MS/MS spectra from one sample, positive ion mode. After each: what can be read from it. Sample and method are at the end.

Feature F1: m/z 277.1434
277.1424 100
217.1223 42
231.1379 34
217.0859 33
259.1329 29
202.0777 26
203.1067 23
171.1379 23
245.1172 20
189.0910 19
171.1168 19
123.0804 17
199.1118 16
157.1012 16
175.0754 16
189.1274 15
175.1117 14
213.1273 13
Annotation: Ion formula C16H21O4+; adduct and structure open. Confidence 1.00. RT 405 s.
Peaks:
  277.1424 C16H21O4+ precursor
  259.1329 C16H19O3+
  245.1172 C15H17O3+
  231.1379 C15H19O2+
  217.1223 C14H17O2+
  217.0859 C13H13O3+
  213.1273 C15H17O+
  203.1067 C13H15O2+
  199.1118 C14H15O+
  189.1274 C13H17O+
  189.0910 C12H13O2+
  175.1117 C12H15O+
  175.0754 C11H11O2+
  171.1168 C13H15+
  157.1012 C12H13+

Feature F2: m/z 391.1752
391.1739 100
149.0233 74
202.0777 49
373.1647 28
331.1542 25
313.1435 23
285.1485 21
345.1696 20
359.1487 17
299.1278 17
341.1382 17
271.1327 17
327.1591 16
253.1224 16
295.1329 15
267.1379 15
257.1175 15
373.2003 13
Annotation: Ion C21H27O7+, likely [M+H]+ of C21H26O7; structure open. Confidence 0.78. RT 404 s.
Peaks:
  391.1739 C21H27O7+ precursor
  373.1647 C21H25O6+
  359.1487 C20H23O6+
  345.1696 C20H25O5+
  341.1382 C20H21O5+
  331.1542 C19H23O5+
  327.1591 C20H23O4+
  313.1435 C19H21O4+
  299.1278 C18H19O4+
  295.1329 C19H19O3+
  285.1485 C18H21O3+
  271.1327 C17H19O3+
  267.1379 C18H19O2+
  257.1175 C16H17O3+
  253.1224 C17H17O2+
  149.0233 C8H5O3+

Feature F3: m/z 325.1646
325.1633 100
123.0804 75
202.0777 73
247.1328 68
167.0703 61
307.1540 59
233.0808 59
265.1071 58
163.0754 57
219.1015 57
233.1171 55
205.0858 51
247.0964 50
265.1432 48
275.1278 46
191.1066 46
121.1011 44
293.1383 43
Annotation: Ion formula C17H25O6+; adduct and structure open. Confidence 1.00. RT 397 s.
Peaks:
  325.1633 C17H25O6+ precursor
  307.1540 C17H23O5+
  293.1383 C16H21O5+
  275.1278 C16H19O4+
  265.1432 C15H21O4+
  265.1071 C14H17O5+
  247.1328 C15H19O3+
  247.0964 C14H15O4+
  233.1171 C14H17O3+
  219.1015 C13H15O3+
  205.0858 C12H13O3+
  191.1066 C12H15O2+
  167.0703 C9H11O3+
  163.0754 C10H11O2+

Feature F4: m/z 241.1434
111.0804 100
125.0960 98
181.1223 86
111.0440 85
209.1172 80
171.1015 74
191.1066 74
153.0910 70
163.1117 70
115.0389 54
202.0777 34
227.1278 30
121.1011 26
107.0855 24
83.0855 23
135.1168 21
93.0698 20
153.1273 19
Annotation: Ion formula C13H21O4+; adduct and structure open. Confidence 0.99. RT 400 s.
Candidates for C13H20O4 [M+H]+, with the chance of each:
  methyl 7-(3-hydroxy-5-oxocyclopenten-1-yl)heptanoate, COC(=O)CCCCCCC1=CC(O)CC1=O, p=9%
  methyl 7-(2,5-dioxocyclopentyl)heptanoate, COC(=O)CCCCCCC1C(=O)CCC1=O, p=9%
  methyl 7-(2-methyl-5-oxo-2H-furan-4-yl)heptanoate, COC(=O)CCCCCCC1=CC(C)OC1=O, p=4%
  methyl 7-(4-hydroxy-5-oxocyclopenten-1-yl)heptanoate, COC(=O)CCCCCCC1=CCC(O)C1=O, p=4%
  not listed, p=74%
Peaks:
  227.1278 C12H19O4+
  209.1172 C12H17O3+
  191.1066 C12H15O2+
  181.1223 C11H17O2+
  171.1015 C9H15O3+
  163.1117 C11H15O+
  153.1273 C10H17O+
  153.0910 C9H13O2+
  135.1168 C10H15+
  125.0960 C8H13O+
  115.0389 C5H7O3+
  111.0804 C7H11O+
  111.0440 C6H7O2+
  107.0855 C8H11+
  93.0698 C7H9+
  83.0855 C6H11+

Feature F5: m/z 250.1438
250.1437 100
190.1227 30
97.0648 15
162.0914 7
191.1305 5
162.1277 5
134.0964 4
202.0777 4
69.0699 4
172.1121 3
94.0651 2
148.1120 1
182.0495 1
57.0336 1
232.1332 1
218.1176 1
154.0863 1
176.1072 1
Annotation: Ion formula C14H20NO3+; adduct and structure open. Confidence 1.00. RT 397 s.
Peaks:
  250.1437 C14H20NO3+ precursor
  191.1305 C12H17NO+•
  190.1227 C12H16NO+
  172.1121 C12H14N+
  162.1277 C11H16N+
  162.0914 C10H12NO+
  148.1120 C10H14N+
  134.0964 C9H12N+
  97.0648 C6H9O+
  94.0651 C6H8N+
  69.0699 C5H9+

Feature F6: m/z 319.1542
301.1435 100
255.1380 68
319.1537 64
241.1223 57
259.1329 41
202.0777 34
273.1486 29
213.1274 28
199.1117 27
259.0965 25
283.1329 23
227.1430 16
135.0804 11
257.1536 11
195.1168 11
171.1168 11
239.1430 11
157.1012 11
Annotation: Ion formula C18H23O5+; adduct and structure open. Confidence 1.00. RT 391 s.
Peaks:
  319.1537 C18H23O5+ precursor
  301.1435 C18H21O4+
  283.1329 C18H19O3+
  273.1486 C17H21O3+
  259.1329 C16H19O3+
  259.0965 C15H15O4+
  257.1536 C17H21O2+
  255.1380 C17H19O2+
  241.1223 C16H17O2+
  239.1430 C17H19O+
  227.1430 C16H19O+
  213.1274 C15H17O+
  199.1117 C14H15O+
  195.1168 C15H15+
  171.1168 C13H15+
  157.1012 C12H13+
  135.0804 C9H11O+

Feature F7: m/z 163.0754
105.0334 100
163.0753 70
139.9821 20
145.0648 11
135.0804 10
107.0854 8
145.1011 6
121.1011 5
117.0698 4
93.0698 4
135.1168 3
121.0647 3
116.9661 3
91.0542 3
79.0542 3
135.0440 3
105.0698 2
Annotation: Ion formula C10H11O2+; adduct and structure open. Confidence 1.00. RT 403 s.
Peaks:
  163.0753 C10H11O2+ precursor
  145.0648 C10H9O+
  135.0804 C9H11O+
  117.0698 C9H9+
  107.0854 C8H11+
  105.0334 C7H5O+

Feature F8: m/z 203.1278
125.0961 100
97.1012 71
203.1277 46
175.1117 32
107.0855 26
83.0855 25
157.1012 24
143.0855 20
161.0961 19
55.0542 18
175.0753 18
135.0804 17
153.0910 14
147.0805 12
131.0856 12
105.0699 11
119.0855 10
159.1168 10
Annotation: Ion C10H19O4+, likely [M+H]+ of C10H18O4; structure open. Confidence 0.96. RT 398 s.
Candidates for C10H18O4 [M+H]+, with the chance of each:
  COC(=O)CCCCCCCC(=O)O, p=15%
  Sebacic acid, O=C(O)CCCCCCCCC(=O)O, p=9%
  not listed, p=76%
Peaks:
  203.1277 C10H19O4+ precursor
  153.0910 C9H13O2+
  135.0804 C9H11O+
  131.0856 C10H11+
  125.0961 C8H13O+
  119.0855 C9H11+
  107.0855 C8H11+
  105.0699 C8H9+
  97.1012 C7H13+
  83.0855 C6H11+
  55.0542 C4H7+

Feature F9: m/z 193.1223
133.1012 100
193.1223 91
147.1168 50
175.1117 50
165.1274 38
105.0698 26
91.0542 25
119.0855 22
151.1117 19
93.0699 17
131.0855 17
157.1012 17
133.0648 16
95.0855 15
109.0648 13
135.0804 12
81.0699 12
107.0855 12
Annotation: Ion formula C12H17O2+; adduct and structure open. Confidence 1.00. RT 387 s.
Peaks:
  193.1223 C12H17O2+ precursor
  175.1117 C12H15O+
  165.1274 C11H17O+
  157.1012 C12H13+
  151.1117 C10H15O+
  147.1168 C11H15+
  135.0804 C9H11O+
  133.1012 C10H13+
  133.0648 C9H9O+
  131.0855 C10H11+
  119.0855 C9H11+
  109.0648 C7H9O+
  107.0855 C8H11+
  105.0698 C8H9+
  95.0855 C7H11+
  93.0699 C7H9+
  91.0542 C7H7+
  81.0699 C6H9+

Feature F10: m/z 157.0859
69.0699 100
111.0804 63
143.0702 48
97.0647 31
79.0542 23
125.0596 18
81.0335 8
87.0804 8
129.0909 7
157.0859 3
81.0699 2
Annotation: Ion formula C8H13O3+; adduct and structure open. Confidence 1.00. RT 401 s.
Peaks:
  157.0859 C8H13O3+ precursor
  143.0702 C7H11O3+
  129.0909 C7H13O2+
  125.0596 C7H9O2+
  111.0804 C7H11O+
  97.0647 C6H9O+
  87.0804 C5H11O+
  81.0335 C5H5O+
  79.0542 C6H7+
  69.0699 C5H9+

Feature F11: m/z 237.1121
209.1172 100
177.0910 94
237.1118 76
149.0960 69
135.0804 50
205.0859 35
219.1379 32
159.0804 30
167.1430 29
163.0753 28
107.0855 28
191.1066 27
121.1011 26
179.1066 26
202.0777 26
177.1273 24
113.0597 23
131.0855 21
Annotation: Ion formula C13H17O4+; adduct and structure open. Confidence 1.00. RT 386 s.
Peaks:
  237.1118 C13H17O4+ precursor
  209.1172 C12H17O3+
  205.0859 C12H13O3+
  191.1066 C12H15O2+
  179.1066 C11H15O2+
  177.0910 C11H13O2+
  163.0753 C10H11O2+
  159.0804 C11H11O+
  149.0960 C10H13O+
  135.0804 C9H11O+
  131.0855 C10H11+
  113.0597 C6H9O2+
  107.0855 C8H11+

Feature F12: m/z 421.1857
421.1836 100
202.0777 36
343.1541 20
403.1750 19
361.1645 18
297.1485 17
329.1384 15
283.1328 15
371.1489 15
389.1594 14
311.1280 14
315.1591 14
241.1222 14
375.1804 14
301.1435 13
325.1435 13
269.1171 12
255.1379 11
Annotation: Ion C22H29O8+, likely [M+H]+ of C22H28O8; structure open. Confidence 0.85. RT 404 s.
Peaks:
  421.1836 C22H29O8+ precursor
  403.1750 C22H27O7+
  389.1594 C21H25O7+
  375.1804 C21H27O6+
  371.1489 C21H23O6+
  361.1645 C20H25O6+
  343.1541 C20H23O5+
  329.1384 C19H21O5+
  325.1435 C20H21O4+
  315.1591 C19H23O4+
  311.1280 C19H19O4+
  301.1435 C18H21O4+
  297.1485 C19H21O3+
  283.1328 C18H19O3+
  269.1171 C17H17O3+
  255.1379 C17H19O2+
  241.1222 C16H17O2+

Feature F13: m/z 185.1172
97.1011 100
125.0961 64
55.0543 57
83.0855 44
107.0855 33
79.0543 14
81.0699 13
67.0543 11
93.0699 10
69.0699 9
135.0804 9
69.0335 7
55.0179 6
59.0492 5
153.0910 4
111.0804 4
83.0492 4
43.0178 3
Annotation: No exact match. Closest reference: Azelaic acid, O=C(O)CCCCCCCC(=O)O ([M+H-H2O]+ 171.1016), shifted by +14.0157 (+CH2). That gives C10H17O3+. Suggests one more CH2 (methylated form or homolog). The link is tentative. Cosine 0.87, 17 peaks. RT 398 s.
Peaks:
  135.0804 C9H11O+
  125.0961 C8H13O+
  111.0804 C7H11O+
  107.0855 C8H11+
  97.1011 C7H13+
  93.0699 C7H9+
  83.0855 C6H11+
  83.0492 C5H7O+
  81.0699 C6H9+
  79.0543 C6H7+
  69.0699 C5H9+
  69.0335 C4H5O+
  67.0543 C5H7+
  59.0492 C3H7O+
  55.0543 C4H7+
  55.0179 C3H3O+

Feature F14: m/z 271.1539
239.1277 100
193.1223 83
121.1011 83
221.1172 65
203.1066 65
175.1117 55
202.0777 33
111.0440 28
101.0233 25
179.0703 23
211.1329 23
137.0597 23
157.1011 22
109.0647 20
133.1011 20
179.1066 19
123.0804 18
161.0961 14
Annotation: Ion C14H23O5+, likely [M+H]+ of C14H22O5; structure open. Confidence 0.96. RT 396 s.
Peaks:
  239.1277 C13H19O4+
  221.1172 C13H17O3+
  211.1329 C12H19O3+
  203.1066 C13H15O2+
  193.1223 C12H17O2+
  179.1066 C11H15O2+
  175.1117 C12H15O+
  161.0961 C11H13O+
  157.1011 C12H13+
  137.0597 C8H9O2+
  133.1011 C10H13+
  111.0440 C6H7O2+
  109.0647 C7H9O+
  101.0233 C4H5O3+

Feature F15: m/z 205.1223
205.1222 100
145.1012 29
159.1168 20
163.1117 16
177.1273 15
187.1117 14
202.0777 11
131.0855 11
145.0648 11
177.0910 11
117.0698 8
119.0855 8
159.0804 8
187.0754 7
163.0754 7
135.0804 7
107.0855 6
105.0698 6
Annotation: Ion formula C13H17O2+; adduct and structure open. Confidence 1.00. RT 392 s.
Peaks:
  205.1222 C13H17O2+ precursor
  187.1117 C13H15O+
  177.1273 C12H17O+
  177.0910 C11H13O2+
  163.1117 C11H15O+
  163.0754 C10H11O2+
  159.1168 C12H15+
  159.0804 C11H11O+
  145.1012 C11H13+
  145.0648 C10H9O+
  135.0804 C9H11O+
  131.0855 C10H11+
  119.0855 C9H11+
  117.0698 C9H9+
  107.0855 C8H11+
  105.0698 C8H9+

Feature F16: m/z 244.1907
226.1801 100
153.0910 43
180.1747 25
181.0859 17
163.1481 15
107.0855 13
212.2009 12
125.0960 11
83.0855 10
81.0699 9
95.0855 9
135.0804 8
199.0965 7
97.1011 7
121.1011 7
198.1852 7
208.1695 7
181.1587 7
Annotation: Ion C13H26NO3+, likely [M+H]+ of C13H25NO3; structure open. Class: Fatty Acyls. Confidence 0.94. RT 409 s.
Candidates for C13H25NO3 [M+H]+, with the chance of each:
  13-amino-13-oxotridecanoic acid, NC(=O)CCCCCCCCCCCC(=O)O (in silico), p=21%
  not listed, p=79%
Peaks:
  226.1801 C13H24NO2+
  208.1695 C13H22NO+
  198.1852 C12H24NO+
  181.1587 C12H21O+
  180.1747 C12H22N+
  163.1481 C12H19+
  125.0960 C8H13O+
  107.0855 C8H11+
  97.1011 C7H13+
  95.0855 C7H11+
  83.0855 C6H11+
  81.0699 C6H9+

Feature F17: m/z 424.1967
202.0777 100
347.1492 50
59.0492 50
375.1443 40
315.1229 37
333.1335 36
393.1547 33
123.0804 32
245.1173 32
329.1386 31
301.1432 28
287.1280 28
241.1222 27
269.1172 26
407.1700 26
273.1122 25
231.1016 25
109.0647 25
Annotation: Ion C21H30NO8+, likely [M+NH4]+ of C21H26O8; structure open. Confidence 0.95. RT 404 s.
Peaks:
  407.1700 C21H27O8+
  393.1547 C20H25O8+
  375.1443 C20H23O7+
  347.1492 C19H23O6+
  333.1335 C18H21O6+
  329.1386 C19H21O5+
  315.1229 C18H19O5+
  301.1432 C18H21O4+
  287.1280 C17H19O4+
  273.1122 C16H17O4+
  245.1173 C15H17O3+
  241.1222 C16H17O2+
  231.1016 C14H15O3+
  109.0647 C7H9O+
  59.0492 C3H7O+

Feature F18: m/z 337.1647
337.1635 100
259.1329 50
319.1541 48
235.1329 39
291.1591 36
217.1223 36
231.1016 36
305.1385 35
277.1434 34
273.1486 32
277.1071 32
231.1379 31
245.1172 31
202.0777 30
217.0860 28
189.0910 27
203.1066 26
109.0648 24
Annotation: Ion formula C18H25O6+; adduct and structure open. Confidence 0.99. RT 399 s.
Peaks:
  337.1635 C18H25O6+ precursor
  319.1541 C18H23O5+
  305.1385 C17H21O5+
  291.1591 C17H23O4+
  277.1434 C16H21O4+
  277.1071 C15H17O5+
  273.1486 C17H21O3+
  259.1329 C16H19O3+
  245.1172 C15H17O3+
  235.1329 C14H19O3+
  231.1379 C15H19O2+
  231.1016 C14H15O3+
  217.1223 C14H17O2+
  217.0860 C13H13O3+
  203.1066 C13H15O2+
  189.0910 C12H13O2+
  109.0648 C7H9O+

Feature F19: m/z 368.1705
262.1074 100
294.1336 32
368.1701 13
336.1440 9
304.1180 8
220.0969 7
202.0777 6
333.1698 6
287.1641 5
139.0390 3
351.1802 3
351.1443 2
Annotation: Ion formula C18H26NO7+; adduct and structure open. Confidence 1.00. RT 396 s.
Peaks:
  368.1701 C18H26NO7+ precursor
  336.1440 C17H22NO6+
  304.1180 C16H18NO5+
  294.1336 C15H20NO5+
  262.1074 C14H16NO4+
  220.0969 C12H14NO3+

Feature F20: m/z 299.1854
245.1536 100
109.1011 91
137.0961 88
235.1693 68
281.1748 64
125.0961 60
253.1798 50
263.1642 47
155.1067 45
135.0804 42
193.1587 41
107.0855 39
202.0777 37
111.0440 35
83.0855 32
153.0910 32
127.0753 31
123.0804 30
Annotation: Ion formula C16H27O5+; adduct and structure open. Confidence 1.00. RT 404 s.
Peaks:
  281.1748 C16H25O4+
  263.1642 C16H23O3+
  253.1798 C15H25O3+
  245.1536 C16H21O2+
  235.1693 C15H23O2+
  193.1587 C13H21O+
  155.1067 C9H15O2+
  153.0910 C9H13O2+
  135.0804 C9H11O+
  127.0753 C7H11O2+
  125.0961 C8H13O+
  111.0440 C6H7O2+
  109.1011 C8H13+
  107.0855 C8H11+
  83.0855 C6H11+

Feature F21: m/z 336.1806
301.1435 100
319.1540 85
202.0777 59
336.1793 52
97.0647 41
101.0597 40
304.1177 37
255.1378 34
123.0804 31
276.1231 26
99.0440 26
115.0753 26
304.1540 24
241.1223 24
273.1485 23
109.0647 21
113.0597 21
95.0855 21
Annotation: Ion formula C18H26NO5+; adduct and structure open. Confidence 1.00. RT 392 s.
Peaks:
  336.1793 C18H26NO5+ precursor
  319.1540 C18H23O5+
  304.1540 C17H22NO4+
  301.1435 C18H21O4+
  276.1231 C15H18NO4+
  273.1485 C17H21O3+
  255.1378 C17H19O2+
  241.1223 C16H17O2+
  115.0753 C6H11O2+
  113.0597 C6H9O2+
  109.0647 C7H9O+
  101.0597 C5H9O2+
  99.0440 C5H7O2+
  97.0647 C6H9O+
  95.0855 C7H11+

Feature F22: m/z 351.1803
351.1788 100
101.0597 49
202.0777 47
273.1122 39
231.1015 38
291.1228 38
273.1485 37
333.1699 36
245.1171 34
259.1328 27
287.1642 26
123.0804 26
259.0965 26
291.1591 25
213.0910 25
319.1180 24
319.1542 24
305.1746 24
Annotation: Ion C19H27O6+, likely [M+H]+ of C19H26O6; structure open. Confidence 0.83. RT 405 s.
Peaks:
  351.1788 C19H27O6+ precursor
  333.1699 C19H25O5+
  319.1542 C18H23O5+
  305.1746 C18H25O4+
  291.1591 C17H23O4+
  291.1228 C16H19O5+
  287.1642 C18H23O3+
  273.1485 C17H21O3+
  273.1122 C16H17O4+
  259.1328 C16H19O3+
  245.1171 C15H17O3+
  231.1015 C14H15O3+
  101.0597 C5H9O2+

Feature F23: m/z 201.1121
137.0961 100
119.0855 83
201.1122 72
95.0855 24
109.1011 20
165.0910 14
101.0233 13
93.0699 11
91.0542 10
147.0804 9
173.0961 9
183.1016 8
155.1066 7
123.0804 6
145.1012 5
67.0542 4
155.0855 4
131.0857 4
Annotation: Ion formula C10H17O4+; adduct and structure open. Confidence 1.00. RT 389 s.
Peaks:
  201.1122 C10H17O4+ precursor
  183.1016 C10H15O3+
  165.0910 C10H13O2+
  155.1066 C9H15O2+
  147.0804 C10H11O+
  119.0855 C9H11+
  109.1011 C8H13+
  101.0233 C4H5O3+
  95.0855 C7H11+
  93.0699 C7H9+
  91.0542 C7H7+
  67.0542 C5H7+

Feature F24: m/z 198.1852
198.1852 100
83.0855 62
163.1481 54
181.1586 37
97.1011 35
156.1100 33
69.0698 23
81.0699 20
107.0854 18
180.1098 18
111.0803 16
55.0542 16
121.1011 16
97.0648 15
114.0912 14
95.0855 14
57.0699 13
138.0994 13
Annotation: Ion formula C12H24NO+; adduct and structure open. Confidence 1.00. RT 408 s.
Peaks:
  198.1852 C12H24NO+ precursor
  181.1586 C12H21O+
  163.1481 C12H19+
  114.0912 C6H12NO+
  111.0803 C7H11O+
  107.0854 C8H11+
  97.1011 C7H13+
  97.0648 C6H9O+
  95.0855 C7H11+
  83.0855 C6H11+
  81.0699 C6H9+
  69.0698 C5H9+
  57.0699 C4H9+
  55.0542 C4H7+

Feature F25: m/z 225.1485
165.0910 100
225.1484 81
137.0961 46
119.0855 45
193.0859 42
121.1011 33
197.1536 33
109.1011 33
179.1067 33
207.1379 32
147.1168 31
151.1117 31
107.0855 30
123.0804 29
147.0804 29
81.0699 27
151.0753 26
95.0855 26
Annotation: Ion C13H21O3+, likely [M+H]+ of C13H20O3; structure open. Confidence 0.75. RT 391 s.
Peaks:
  225.1484 C13H21O3+ precursor
  207.1379 C13H19O2+
  197.1536 C12H21O2+
  179.1067 C11H15O2+
  165.0910 C10H13O2+
  151.1117 C10H15O+
  151.0753 C9H11O2+
  147.1168 C11H15+
  147.0804 C10H11O+
  119.0855 C9H11+
  109.1011 C8H13+
  107.0855 C8H11+
  95.0855 C7H11+
  81.0699 C6H9+

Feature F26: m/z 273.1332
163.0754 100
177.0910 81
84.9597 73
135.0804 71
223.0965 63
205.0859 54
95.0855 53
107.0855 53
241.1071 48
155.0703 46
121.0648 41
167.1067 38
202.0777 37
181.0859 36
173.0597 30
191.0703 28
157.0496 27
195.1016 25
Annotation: Ion C13H21O6+, likely [M+H]+ of C13H20O6; structure open. Confidence 0.96. RT 402 s.
Peaks:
  241.1071 C12H17O5+
  223.0965 C12H15O4+
  205.0859 C12H13O3+
  195.1016 C11H15O3+
  191.0703 C11H11O3+
  181.0859 C10H13O3+
  177.0910 C11H13O2+
  173.0597 C11H9O2+
  167.1067 C10H15O2+
  163.0754 C10H11O2+
  157.0496 C7H9O4+
  155.0703 C8H11O3+
  135.0804 C9H11O+
  121.0648 C8H9O+
  107.0855 C8H11+
  95.0855 C7H11+

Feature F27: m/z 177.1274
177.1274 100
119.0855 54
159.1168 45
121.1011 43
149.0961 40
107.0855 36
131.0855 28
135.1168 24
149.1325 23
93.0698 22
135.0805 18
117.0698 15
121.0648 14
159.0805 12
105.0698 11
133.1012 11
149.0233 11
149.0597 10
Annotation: Ion formula C12H17O+; adduct and structure open. Confidence 1.00. RT 388 s.
Peaks:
  177.1274 C12H17O+ precursor
  159.1168 C12H15+
  149.1325 C11H17+
  149.0961 C10H13O+
  135.1168 C10H15+
  135.0805 C9H11O+
  133.1012 C10H13+
  131.0855 C10H11+
  121.0648 C8H9O+
  119.0855 C9H11+
  117.0698 C9H9+
  107.0855 C8H11+
  105.0698 C8H9+
  93.0698 C7H9+

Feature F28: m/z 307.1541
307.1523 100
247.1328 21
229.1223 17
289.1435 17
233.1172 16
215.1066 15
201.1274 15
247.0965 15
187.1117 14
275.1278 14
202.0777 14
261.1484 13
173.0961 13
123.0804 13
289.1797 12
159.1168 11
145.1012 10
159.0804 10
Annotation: Ion formula C17H23O5+; adduct and structure open. Confidence 1.00. RT 405 s.
Peaks:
  307.1523 C17H23O5+ precursor
  289.1435 C17H21O4+
  275.1278 C16H19O4+
  261.1484 C16H21O3+
  247.1328 C15H19O3+
  247.0965 C14H15O4+
  233.1172 C14H17O3+
  229.1223 C15H17O2+
  215.1066 C14H15O2+
  201.1274 C14H17O+
  187.1117 C13H15O+
  173.0961 C12H13O+
  159.1168 C12H15+
  159.0804 C11H11O+
  145.1012 C11H13+

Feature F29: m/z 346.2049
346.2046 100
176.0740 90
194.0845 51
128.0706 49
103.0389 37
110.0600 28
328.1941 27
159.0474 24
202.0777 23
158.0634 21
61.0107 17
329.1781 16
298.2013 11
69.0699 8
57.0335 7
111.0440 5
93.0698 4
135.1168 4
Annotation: Ion formula probably C17H32NO4S+. Confidence 0.87. RT 407 s.
Peaks:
  346.2046 C17H32NO4S+ precursor
  329.1781 C17H29O4S+
  328.1941 C17H30NO3S+
  298.2013 C16H28NO4+
  194.0845 C7H16NO3S+
  176.0740 C7H14NO2S+
  159.0474 C7H11O2S+
  158.0634 C7H12NOS+
  135.1168 C10H15+
  128.0706 C6H10NO2+
  111.0440 C6H7O2+
  110.0600 C6H8NO+
  103.0389 C4H7O3+
  93.0698 C7H9+
  69.0699 C5H9+
  61.0107 C2H5S+
  57.0335 C3H5O+

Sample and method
Mass spectrometer: Orbitrap Exploris 120
Preparation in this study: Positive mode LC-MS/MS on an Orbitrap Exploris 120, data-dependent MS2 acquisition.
Run details: method: positive mode, MS2, Orbitrap Exploris 120; material: marine dissolved organic matter
Study: DOM Interlab LCMS Study - Lab 19
Tags: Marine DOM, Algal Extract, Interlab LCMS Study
